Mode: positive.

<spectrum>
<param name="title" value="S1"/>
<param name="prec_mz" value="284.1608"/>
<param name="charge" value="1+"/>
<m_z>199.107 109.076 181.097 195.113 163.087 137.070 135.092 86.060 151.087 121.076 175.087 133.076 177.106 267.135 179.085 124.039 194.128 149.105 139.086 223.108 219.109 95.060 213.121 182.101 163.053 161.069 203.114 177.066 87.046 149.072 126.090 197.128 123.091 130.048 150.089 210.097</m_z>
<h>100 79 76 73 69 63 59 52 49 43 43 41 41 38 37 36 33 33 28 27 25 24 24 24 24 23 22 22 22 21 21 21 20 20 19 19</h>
<ion>"C9H15N2O3+ (C4H7NO lost)" "C6H9N2+" "C9H13N2O2+" "C10H15N2O2+ (C3H7NO2 lost)" "C9H11N2O+" "C7H9N2O+" "" "C4H8NO+" "C8H11N2O+" "C7H9N2+" "C10H11N2O+" "C8H9N2+" "" "C13H19N2O4+ (NH3 lost)" "" "C6H6NO2+" "C10H16N3O+ (C3H6O3 lost)" "" "C7H11N2O+" "C11H15N2O3+ (C2H7NO lost)" "" "C5H7N2+" "" "" "" "" "" "" "" "C8H9N2O+" "" "C10H17N2O2+ (C3H5NO2 lost)" "C7H11N2+" "" "" ""</ion>
</spectrum>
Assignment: Best ion formula, uncertain: C13H22N3O4+. This ion alone may not settle the call. Confidence 0.78. tR 21 s.

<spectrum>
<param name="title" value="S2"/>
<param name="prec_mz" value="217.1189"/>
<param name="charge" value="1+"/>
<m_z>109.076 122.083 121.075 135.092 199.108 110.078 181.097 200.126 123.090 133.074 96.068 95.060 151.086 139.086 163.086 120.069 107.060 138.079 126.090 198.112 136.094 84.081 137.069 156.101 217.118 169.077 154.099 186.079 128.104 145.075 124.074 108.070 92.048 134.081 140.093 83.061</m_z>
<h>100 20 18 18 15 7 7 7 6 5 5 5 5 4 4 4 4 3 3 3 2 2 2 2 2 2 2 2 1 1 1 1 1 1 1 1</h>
<ion>"C6H9N2+" "C7H10N2+•" "C7H9N2+ (C2H8O4 lost)" "" "C9H15N2O3+ (H2O lost)" "" "C9H13N2O2+ (2 H2O lost)" "" "C7H11N2+ (C2H6O4 lost)" "" "" "C5H7N2+" "C8H11N2O+ (CH6O3 lost)" "" "" "" "" "" "" "" "" "" "" "" "precursor" "" "" "" "" "" "" "" "" "" "" ""</ion>
</spectrum>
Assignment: Composition C9H17N2O4+; not identified further. Confidence 0.99. tR 21 s.

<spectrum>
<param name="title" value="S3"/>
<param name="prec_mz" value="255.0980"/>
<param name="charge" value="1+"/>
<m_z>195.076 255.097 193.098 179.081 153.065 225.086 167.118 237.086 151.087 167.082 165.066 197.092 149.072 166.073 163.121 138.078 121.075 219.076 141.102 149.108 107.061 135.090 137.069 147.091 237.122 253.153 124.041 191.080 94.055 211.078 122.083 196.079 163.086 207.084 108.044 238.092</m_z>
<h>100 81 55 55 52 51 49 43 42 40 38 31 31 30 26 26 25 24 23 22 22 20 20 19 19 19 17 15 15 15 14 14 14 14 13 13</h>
<ion>"C9H11N2O3+ (C2H4O2 lost)" "precursor" "C10H13N2O2+ (CH2O3 lost)" "C9H11N2O2+ (C2H4O3 lost)" "C7H9N2O2+" "C10H13N2O4+ (CH2O lost)" "C9H15N2O+ (C2O4 lost)" "C11H13N2O4+ (H2O lost)" "C8H11N2O+" "C8H11N2O2+ (C3H4O3 lost)" "C8H9N2O2+ (C3H6O3 lost)" "C9H13N2O3+ (C2H2O2 lost)" "" "C8H10N2O2+•" "" "C7H10N2O+•" "C7H9N2+" "C11H11N2O3+ (2 H2O lost)" "C7H13N2O+" "C9H13N2+" "C6H7N2+" "" "" "" "" "" "" "C10H11N2O2+ (CH2O2 + H2O lost)" "" "" "C7H10N2+•" "" "C9H11N2O+ (C2H4O4 lost)" "" "C6H6NO+" ""</ion>
</spectrum>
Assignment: Composition C11H15N2O5+; not identified further. Confidence 0.91. tR 22 s.

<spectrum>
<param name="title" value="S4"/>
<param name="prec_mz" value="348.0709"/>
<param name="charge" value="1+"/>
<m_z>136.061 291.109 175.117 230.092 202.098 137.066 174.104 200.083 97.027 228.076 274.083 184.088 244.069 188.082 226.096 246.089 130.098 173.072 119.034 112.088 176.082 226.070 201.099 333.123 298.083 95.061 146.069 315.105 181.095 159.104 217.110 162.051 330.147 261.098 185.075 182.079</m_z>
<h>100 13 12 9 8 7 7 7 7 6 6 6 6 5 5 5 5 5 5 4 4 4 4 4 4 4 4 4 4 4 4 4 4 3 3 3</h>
<ion>"" "" "" "" "" "" "C10H12N3+" "" "C5H5O2+" "" "" "" "" "C10H10N3O+" "" "" "C5H12N3O+" "" "" "C5H10N3+" "C9H10N3O+" "" "C7H13N4O3+" "" "" "" "" "" "" "" "" "" "" "" "" ""</ion>
</spectrum>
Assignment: adenosine 5'-monophosphate, Nc1ncnc2c1ncn2C1OC(COP(=O)(O)O)C(O)C1O or a close isomer (C10H14N5O7P, [M+H]+). Confidence 0.94. tR 27 s.
Candidates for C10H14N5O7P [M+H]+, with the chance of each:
adenosine 5'-monophosphate, Nc1ncnc2c1ncn2C1OC(COP(=O)(O)O)C(O)C1O: 0.45
2'-Adenylic acid, Nc1ncnc2c1ncn2C1OC(CO)C(O)C1OP(=O)(O)O: 0.06
Nc1ncnc2c1ncn2C1OC(CO)C2OP(O)(O)(O)OC21: 0.06
7-(5-O-phosphono-ribofuranosyl)-7H-purin-2-amine, N=c1nc2ncn(C3OC(COP(=O)(O)O)C(O)C3O)c2c[nH]1: 0.05
3'-AMP, Nc1ncnc2c1ncn2C1OC(CO)C(OP(=O)(O)O)C1O: 0.04
none of these: 0.34

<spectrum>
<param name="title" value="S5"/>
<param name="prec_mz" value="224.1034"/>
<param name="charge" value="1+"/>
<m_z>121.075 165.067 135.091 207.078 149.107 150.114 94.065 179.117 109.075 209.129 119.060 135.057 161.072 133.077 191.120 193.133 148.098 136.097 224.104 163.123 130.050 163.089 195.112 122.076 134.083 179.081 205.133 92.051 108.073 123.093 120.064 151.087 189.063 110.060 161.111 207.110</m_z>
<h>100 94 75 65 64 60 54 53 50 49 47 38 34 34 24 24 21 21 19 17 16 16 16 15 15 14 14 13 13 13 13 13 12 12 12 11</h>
<ion>"C7H9N2+" "C8H9N2O2+ (C2H5NO lost)" "" "C10H11N2O3+ (NH3 lost)" "C9H13N2+ (CHNO3 lost)" "C9H14N2+•" "C6H8N+" "" "C6H9N2+" "" "C7H7N2+" "" "C9H9N2O+ (CH5NO2 lost)" "C8H9N2+ (C2H5NO3 lost)" "" "" "" "" "precursor" "" "C5H8NO3+ (C5H6N2 lost)" "" "" "" "C8H10N2+•" "C9H11N2O2+ (CH3NO lost)" "" "C6H6N+" "" "" "" "C8H11N2O+ (C2H3NO2 lost)" "" "C6H8NO+" "" ""</ion>
</spectrum>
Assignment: Likely formula C10H13N3O3 ([M+H]+, ion C10H14N3O3+). Confidence 0.84. tR 31 s.

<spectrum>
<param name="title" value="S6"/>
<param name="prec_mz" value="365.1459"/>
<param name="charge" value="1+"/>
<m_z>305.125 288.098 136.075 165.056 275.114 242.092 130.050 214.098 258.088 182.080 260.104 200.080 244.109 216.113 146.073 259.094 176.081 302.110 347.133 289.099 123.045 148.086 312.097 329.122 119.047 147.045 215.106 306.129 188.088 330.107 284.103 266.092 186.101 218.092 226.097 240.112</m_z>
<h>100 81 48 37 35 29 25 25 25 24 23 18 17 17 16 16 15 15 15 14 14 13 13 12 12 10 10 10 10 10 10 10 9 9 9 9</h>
<ion>"C14H17N4O4+ (C2H4O2 lost)" "C14H14N3O4+ (C2H7NO2 lost)" "C8H10NO+" "C9H9O3+" "C13H15N4O3+ (C3H6O3 lost)" "C13H12N3O2+" "C5H8NO3+" "C12H12N3O+" "C13H12N3O3+" "C9H12NO3+" "C13H14N3O3+" "C11H10N3O+" "C13H14N3O2+" "C12H14N3O+" "C10H10O+•" "C10H15N2O6+" "C9H10N3O+" "" "C16H19N4O5+ (H2O lost)" "" "C7H7O2+" "" "C16H14N3O4+ (2 H2O + NH3 lost)" "C16H17N4O4+ (2 H2O lost)" "C6H5N3+•" "" "C14H15O2+" "" "" "C16H16N3O5+ (H2O + NH3 lost)" "C15H14N3O3+ (CH7NO3 lost)" "C15H12N3O2+ (CH9NO4 lost)" "" "C11H12N3O2+" "C13H12N3O+" "C14H14N3O+"</ion>
</spectrum>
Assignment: Likely formula C16H20N4O6 ([M+H]+, ion C16H21N4O6+). Confidence 0.93. tR 36 s.

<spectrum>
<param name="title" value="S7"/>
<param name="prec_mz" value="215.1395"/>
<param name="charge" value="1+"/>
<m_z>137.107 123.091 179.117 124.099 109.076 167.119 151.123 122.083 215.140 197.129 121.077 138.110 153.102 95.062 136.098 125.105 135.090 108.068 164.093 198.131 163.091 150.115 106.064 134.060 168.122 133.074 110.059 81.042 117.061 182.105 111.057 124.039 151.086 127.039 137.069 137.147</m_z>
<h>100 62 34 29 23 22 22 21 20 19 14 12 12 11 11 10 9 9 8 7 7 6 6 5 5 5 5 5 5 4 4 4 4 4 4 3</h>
<ion>"C8H13N2+ (C2H6O3 lost)" "C7H11N2+ (C3H8O3 lost)" "C10H15N2O+ (2 H2O lost)" "" "C6H9N2+" "C9H15N2O+ (CH4O2 lost)" "C9H15N2+ (CH2O2 + H2O lost)" "C7H10N2+•" "precursor" "C10H17N2O2+ (H2O lost)" "C7H9N2+ (C3H10O3 lost)" "" "C8H13N2O+ (C2H6O2 lost)" "C5H7N2+" "C8H12N2+•" "" "" "" "" "" "" "" "" "C8H8NO+ (C2H11NO2 lost)" "" "" "C6H8NO+" "" "" "" "" "" "" "" "" ""</ion>
</spectrum>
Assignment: Likely formula C10H18N2O3 ([M+H]+, ion C10H19N2O3+). Confidence 0.98. tR 39 s.

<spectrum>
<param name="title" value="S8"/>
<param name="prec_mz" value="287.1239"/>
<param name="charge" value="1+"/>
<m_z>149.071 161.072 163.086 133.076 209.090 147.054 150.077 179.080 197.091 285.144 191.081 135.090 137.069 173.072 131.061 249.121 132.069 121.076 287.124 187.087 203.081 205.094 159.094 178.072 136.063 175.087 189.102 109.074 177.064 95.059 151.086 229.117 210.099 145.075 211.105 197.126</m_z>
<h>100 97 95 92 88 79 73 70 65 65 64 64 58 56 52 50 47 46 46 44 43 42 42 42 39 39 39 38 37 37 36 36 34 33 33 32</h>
<ion>"C8H9N2O+" "C9H9N2O+" "C9H11N2O+" "C8H9N2+" "C10H13N2O3+ (C2H6O3 lost)" "C8H7N2O+" "C5H12NO4+" "C9H11N2O2+" "C9H13N2O3+ (C3H6O3 lost)" "" "C10H11N2O2+ (C2H8O4 lost)" "" "" "" "C8H7N2+" "" "" "C7H9N2+" "precursor" "C11H11N2O+" "C11H11N2O2+ (CH8O4 lost)" "" "" "C6H12NO5+" "C7H8N2O+•" "C10H11N2O+" "C11H13N2O+ (CH6O5 lost)" "" "" "C5H7N2+" "C8H11N2O+" "C10H17N2O4+ (C2H2O2 lost)" "C7H16NO6+ (C5H3N lost)" "C9H9N2+" "" ""</ion>
</spectrum>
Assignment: Composition C12H19N2O6+; not identified further. Confidence 0.99. tR 41 s.

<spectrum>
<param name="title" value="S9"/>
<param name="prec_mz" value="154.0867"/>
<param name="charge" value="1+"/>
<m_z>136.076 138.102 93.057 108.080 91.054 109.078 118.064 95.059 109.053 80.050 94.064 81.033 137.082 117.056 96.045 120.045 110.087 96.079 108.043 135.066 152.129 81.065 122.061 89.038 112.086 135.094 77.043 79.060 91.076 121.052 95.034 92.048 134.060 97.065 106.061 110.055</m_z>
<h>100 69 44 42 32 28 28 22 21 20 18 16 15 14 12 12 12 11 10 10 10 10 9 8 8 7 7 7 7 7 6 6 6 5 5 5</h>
<ion>"C8H10NO+ (H2O lost)" "" "C6H7N+•" "C7H10N+ (CH2O2 lost)" "C7H7+ (CH5NO2 lost)" "" "" "" "C6H7NO+•" "C5H6N+ (C3H6O2 lost)" "C6H8N+ (C2H4O2 lost)" "C5H5O+ (C3H7NO lost)" "" "C8H7N+•" "C5H6NO+ (C3H6O lost)" "C7H6NO+ (CH6O lost)" "" "" "" "" "" "" "C7H8NO+ (CH4O lost)" "C7H5+ (CH7NO2 lost)" "" "" "" "" "" "" "" "" "" "C6H9O+ (C2H3NO lost)" "" ""</ion>
</spectrum>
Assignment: Likely formula C8H11NO2 ([M+H]+, ion C8H12NO2+). Confidence 0.93. tR 50 s.

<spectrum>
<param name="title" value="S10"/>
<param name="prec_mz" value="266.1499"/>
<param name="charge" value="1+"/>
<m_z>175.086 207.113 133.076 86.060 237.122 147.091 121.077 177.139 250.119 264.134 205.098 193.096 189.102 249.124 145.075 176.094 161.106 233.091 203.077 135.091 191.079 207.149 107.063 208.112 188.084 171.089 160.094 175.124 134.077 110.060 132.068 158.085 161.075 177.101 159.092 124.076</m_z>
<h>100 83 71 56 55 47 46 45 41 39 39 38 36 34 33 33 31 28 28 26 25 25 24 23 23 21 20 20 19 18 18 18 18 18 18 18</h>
<ion>"C10H11N2O+ (C3H9NO2 lost)" "C11H15N2O2+ (C2H5NO lost)" "C8H9N2+" "C4H8NO+" "C12H17N2O3+ (CH3N lost)" "" "C7H9N2+" "C11H17N2+ (C2H3NO3 lost)" "C12H16N3O3+ (CH4 lost)" "" "C11H13N2O2+ (C2H7NO lost)" "C10H13N2O2+ (C3H7NO lost)" "C11H13N2O+ (C2H7NO2 lost)" "C13H17N2O3+ (NH3 lost)" "C9H9N2+" "C10H12N2O+•" "C10H13N2+" "" "" "" "" "C12H19N2O+ (CHNO2 lost)" "" "" "C12H12O2+•" "" "" "C11H15N2+ (C2H5NO3 lost)" "" "C6H8NO+" "C8H8N2+•" "" "" "C10H13N2O+ (C3H7NO2 lost)" "C10H11N2+" "C7H10NO+"</ion>
</spectrum>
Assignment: Best ion formula, uncertain: C13H20N3O3+. Confidence 0.54. tR 52 s.

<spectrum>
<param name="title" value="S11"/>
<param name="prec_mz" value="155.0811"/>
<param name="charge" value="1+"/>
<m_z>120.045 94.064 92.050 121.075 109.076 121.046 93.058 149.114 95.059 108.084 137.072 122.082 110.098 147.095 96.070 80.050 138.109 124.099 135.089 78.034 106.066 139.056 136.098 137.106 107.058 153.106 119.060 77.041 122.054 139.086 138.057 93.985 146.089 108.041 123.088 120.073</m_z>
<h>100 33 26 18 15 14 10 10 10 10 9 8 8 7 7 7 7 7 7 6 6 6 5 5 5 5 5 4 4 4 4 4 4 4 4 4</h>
<ion>"C7H6NO+ (H2O + NH3 lost)" "C6H8N+ (CH3NO2 lost)" "C6H6N+ (CH5NO2 lost)" "" "C6H9N2+ (CH2O2 lost)" "" "C6H7N+•" "" "C5H7N2+ (C2H4O2 lost)" "" "C7H9N2O+ (H2O lost)" "" "" "" "" "C5H6N+ (C2H5NO2 lost)" "" "" "" "C5H4N+ (C2H7NO2 lost)" "" "" "" "" "" "" "C7H7N2+ (2 H2O lost)" "" "" "" "" "" "" "" "" ""</ion>
</spectrum>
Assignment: Composition C7H11N2O2+; not identified further. Confidence 1.00. tR 55 s.

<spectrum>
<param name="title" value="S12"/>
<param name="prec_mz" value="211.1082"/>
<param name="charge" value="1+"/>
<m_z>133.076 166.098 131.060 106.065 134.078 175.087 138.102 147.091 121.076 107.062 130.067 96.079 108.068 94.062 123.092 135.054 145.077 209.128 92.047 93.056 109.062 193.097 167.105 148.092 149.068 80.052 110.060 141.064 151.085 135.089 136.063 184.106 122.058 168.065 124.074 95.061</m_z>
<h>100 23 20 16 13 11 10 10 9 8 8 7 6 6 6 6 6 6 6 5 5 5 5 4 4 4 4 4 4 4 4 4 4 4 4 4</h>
<ion>"C8H9N2+ (C2H6O3 lost)" "" "C8H7N2+ (C2H8O3 lost)" "C7H8N+" "" "C10H11N2O+ (2 H2O lost)" "" "" "C7H9N2+ (C3H6O3 lost)" "" "" "" "" "" "C7H11N2+ (C3H4O3 lost)" "C7H7N2O+ (C3H8O2 lost)" "C9H9N2+ (CH6O3 lost)" "" "" "C3H9O3+" "C2H9N2O3+" "C10H13N2O2+ (H2O lost)" "" "" "" "" "C6H8NO+" "" "" "" "" "" "" "" "" ""</ion>
</spectrum>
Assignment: Likely formula C10H14N2O3 ([M+H]+, ion C10H15N2O3+). Confidence 0.95. tR 63 s.

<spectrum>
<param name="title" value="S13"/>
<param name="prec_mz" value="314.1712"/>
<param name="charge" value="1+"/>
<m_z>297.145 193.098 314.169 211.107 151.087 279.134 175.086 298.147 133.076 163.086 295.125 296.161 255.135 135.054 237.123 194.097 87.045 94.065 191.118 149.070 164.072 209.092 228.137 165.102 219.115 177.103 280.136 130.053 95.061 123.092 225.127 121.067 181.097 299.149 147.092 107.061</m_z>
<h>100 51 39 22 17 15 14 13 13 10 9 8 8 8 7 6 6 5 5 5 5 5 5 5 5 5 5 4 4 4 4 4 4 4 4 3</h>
<ion>"C14H21N2O5+ (NH3 lost)" "C10H13N2O2+" "precursor" "C10H15N2O3+" "C8H11N2O+" "C14H19N2O4+ (H2O + NH3 lost)" "" "" "C8H9N2+" "C9H11N2O+" "" "C14H22N3O4+ (H2O lost)" "C12H19N2O4+ (C2H5NO lost)" "C7H7N2O+" "C12H17N2O3+ (C2H7NO2 lost)" "" "C4H7O2+" "C6H8N+" "C11H15N2O+" "C8H9N2O+" "" "C10H13N2O3+" "" "C9H13N2O+" "" "C10H13N2O+" "" "" "C5H7N2+" "C7H11N2+" "" "" "" "" "" ""</ion>
</spectrum>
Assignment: Likely formula C14H20N2O5 ([M+NH4]+, ion C14H24N3O5+). Confidence 0.84. tR 64 s.

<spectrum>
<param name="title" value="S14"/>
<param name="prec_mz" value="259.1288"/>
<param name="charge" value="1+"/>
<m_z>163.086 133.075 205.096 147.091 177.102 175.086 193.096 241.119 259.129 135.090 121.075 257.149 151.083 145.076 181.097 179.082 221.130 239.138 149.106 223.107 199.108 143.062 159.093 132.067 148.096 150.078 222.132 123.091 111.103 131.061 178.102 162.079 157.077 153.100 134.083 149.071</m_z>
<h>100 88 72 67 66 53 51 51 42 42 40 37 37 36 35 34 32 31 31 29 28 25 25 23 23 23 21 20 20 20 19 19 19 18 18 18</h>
<ion>"C9H11N2O+ (C2H8O4 lost)" "C8H9N2+" "C11H13N2O2+ (3 H2O lost)" "" "C10H13N2O+ (CH6O4 lost)" "C10H11N2O+ (CH8O4 lost)" "C10H13N2O2+ (CH6O3 lost)" "C11H17N2O4+ (H2O lost)" "precursor" "" "C7H9N2+" "" "" "C9H9N2+" "C9H13N2O2+ (C2H6O3 lost)" "C9H11N2O2+ (C2H8O3 lost)" "" "" "" "C11H15N2O3+ (2 H2O lost)" "C9H15N2O3+ (C2H4O2 lost)" "" "" "C5H10NO3+" "" "C8H10N2O+•" "" "C7H11N2+" "" "C8H7N2+" "" "C9H10N2O+•" "C10H9N2+" "" "C8H10N2+•" "C8H9N2O+"</ion>
</spectrum>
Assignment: Likely formula C11H18N2O5 ([M+H]+, ion C11H19N2O5+). Likely class: Diazines. Confidence 0.95. tR 75 s.
Candidates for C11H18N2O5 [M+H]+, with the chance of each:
4-[5-(2,3-dihydroxypropyl)pyrazin-2-yl]butane-1,2,3-triol, OCC(O)Cc1cnc(CC(O)C(O)CO)cn1: 0.19
4-[6-(2,3-dihydroxypropyl)pyrazin-2-yl]butane-1,2,3-triol, OCC(O)Cc1cncc(CC(O)C(O)CO)n1: 0.19
none of these: 0.62

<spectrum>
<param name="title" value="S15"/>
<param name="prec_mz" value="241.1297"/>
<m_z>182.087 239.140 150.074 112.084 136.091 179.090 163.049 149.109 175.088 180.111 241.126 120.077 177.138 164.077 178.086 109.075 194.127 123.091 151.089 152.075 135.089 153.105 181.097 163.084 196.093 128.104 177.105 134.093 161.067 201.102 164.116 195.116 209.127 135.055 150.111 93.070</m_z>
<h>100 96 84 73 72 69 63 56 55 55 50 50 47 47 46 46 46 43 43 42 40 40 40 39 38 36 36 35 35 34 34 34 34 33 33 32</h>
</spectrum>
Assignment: Unknown. tR 76 s.

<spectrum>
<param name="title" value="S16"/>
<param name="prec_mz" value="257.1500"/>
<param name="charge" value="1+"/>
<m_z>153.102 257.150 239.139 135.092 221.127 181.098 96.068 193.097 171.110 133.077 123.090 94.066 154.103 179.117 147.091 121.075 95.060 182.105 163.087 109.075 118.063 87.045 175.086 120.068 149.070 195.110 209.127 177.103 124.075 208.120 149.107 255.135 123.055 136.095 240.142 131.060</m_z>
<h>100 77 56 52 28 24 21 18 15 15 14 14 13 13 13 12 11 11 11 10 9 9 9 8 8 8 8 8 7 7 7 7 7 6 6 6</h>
<ion>"C8H13N2O+" "precursor" "C12H19N2O3+ (H2O lost)" "" "C12H17N2O2+ (2 H2O lost)" "C9H13N2O2+ (C3H8O2 lost)" "" "C10H13N2O2+ (C2H8O2 lost)" "" "C8H9N2+" "C7H11N2+" "C6H8N+" "" "C10H15N2O+ (C2H6O3 lost)" "" "C7H9N2+" "C5H7N2+" "C9H14N2O2+•" "C9H11N2O+ (C3H10O3 lost)" "C6H9N2+" "" "C4H7O2+" "C10H11N2O+ (C2H10O3 lost)" "" "" "" "C11H17N2O2+ (CH4O2 lost)" "C10H13N2O+ (C2H8O3 lost)" "C7H10NO+" "" "C9H13N2+" "" "C6H7N2O+" "" "" "C8H7N2+"</ion>
</spectrum>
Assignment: Best ion formula, uncertain: C12H21N2O4+. Confidence 0.64. tR 77 s.
Candidates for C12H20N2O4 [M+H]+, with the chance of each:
4-[5-(3,4-dihydroxybutyl)pyrazin-2-yl]butane-1,2-diol, OCC(O)CCc1cnc(CCC(O)CO)cn1: 0.12
none of these: 0.88

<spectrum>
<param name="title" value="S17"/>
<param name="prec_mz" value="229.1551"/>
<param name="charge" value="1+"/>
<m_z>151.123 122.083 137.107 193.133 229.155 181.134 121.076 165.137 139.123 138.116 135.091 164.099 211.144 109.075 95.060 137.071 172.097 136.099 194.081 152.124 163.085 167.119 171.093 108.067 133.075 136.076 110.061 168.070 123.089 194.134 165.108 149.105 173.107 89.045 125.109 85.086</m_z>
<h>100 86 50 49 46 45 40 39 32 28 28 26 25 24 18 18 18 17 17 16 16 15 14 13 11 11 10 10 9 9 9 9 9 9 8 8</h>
<ion>"C9H15N2+ (C2H6O3 lost)" "C7H10N2+•" "C8H13N2+ (C3H8O3 lost)" "C11H17N2O+ (2 H2O lost)" "precursor" "C10H17N2O+ (CH4O2 lost)" "C7H9N2+" "C10H17N2+ (CH2O2 + H2O lost)" "C8H15N2+ (C3H6O3 lost)" "" "" "" "C11H19N2O2+ (H2O lost)" "C6H9N2+" "C5H7N2+" "" "C8H14NO3+ (C3H7N lost)" "C8H12N2+•" "" "" "" "C9H15N2O+ (C2H6O2 lost)" "" "C6H8N2+•" "C8H9N2+ (C3H12O3 lost)" "C8H10NO+ (C3H11NO2 lost)" "" "" "" "" "" "" "" "" "" ""</ion>
</spectrum>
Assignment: Likely formula C11H20N2O3 ([M+H]+, ion C11H21N2O3+). Confidence 0.95. tR 77 s.

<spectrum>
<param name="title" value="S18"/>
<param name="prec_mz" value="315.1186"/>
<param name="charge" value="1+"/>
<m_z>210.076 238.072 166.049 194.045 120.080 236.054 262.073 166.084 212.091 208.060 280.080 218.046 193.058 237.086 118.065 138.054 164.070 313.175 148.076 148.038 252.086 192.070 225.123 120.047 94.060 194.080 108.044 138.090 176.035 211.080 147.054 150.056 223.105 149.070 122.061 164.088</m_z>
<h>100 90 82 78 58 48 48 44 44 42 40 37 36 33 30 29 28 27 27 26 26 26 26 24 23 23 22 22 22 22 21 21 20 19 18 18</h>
<ion>"C10H12NO4+" "C11H12NO5+ (C2H7NO2 lost)" "C8H8NO3+" "C9H8NO4+" "C8H10N+" "C11H10NO5+ (C2H9NO2 lost)" "C13H12NO5+ (2 H2O + NH3 lost)" "" "C10H14NO4+" "C10H10NO4+" "C13H14NO6+ (H2O + NH3 lost)" "C11H8NO4+ (C2H11NO3 lost)" "" "C11H13N2O4+ (C2H6O3 lost)" "C8H8N+" "C7H8NO2+" "C9H10NO2+" "" "C9H10NO+" "C8H6NO2+" "C12H14NO5+ (CH5NO2 lost)" "" "C11H17N2O3+ (C2H2O4 lost)" "" "" "C10H12NO3+" "C6H6NO+" "" "" "" "" "C8H8NO2+" "" "C8H9N2O+" "" ""</ion>
</spectrum>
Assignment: Composition C13H19N2O7+; not identified further. Confidence 0.94. tR 78 s.

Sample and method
Sample origin: Solanum tuberosum
Instrument: maXis Impact
This injection: treatment: Chips; method: C18 reversed-phase, positive polarity, maXis Impact; strain: Mountain Rose; flesh color: Red; material: potato tuber
Study: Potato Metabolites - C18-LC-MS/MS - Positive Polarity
